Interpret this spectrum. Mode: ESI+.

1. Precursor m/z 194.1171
194.1173 100 C11H16NO2+ (precursor)
135.0442 53 C8H7O2+
58.0656 23 C3H8N+
149.0600 6 C9H9O2+
93.0697 4 C7H9+
80.9025 4
98.9130 3
ID: Composition C11H16NO2+; not identified further. (p = 0.98). Retention time: 10.3 min.
Chance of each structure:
0.07 1,3-Benzodioxolylbutanamine, CCC(N)Cc1ccc2c(c1)OCO2 as [M+H]+
0.03 (4-carboxyphenyl)methyl-trimethylazanium, C[N+](C)(C)Cc1ccc(C(=O)O)cc1 as [M]+
0.90 other

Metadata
Sample origin: Rattus norvegicus
Instrument: Q Exactive
Preparation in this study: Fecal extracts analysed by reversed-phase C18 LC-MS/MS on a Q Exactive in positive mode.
Material: feces
Treatment: prebiotic diet
Dataset: ONR Primary - Rat - fecal
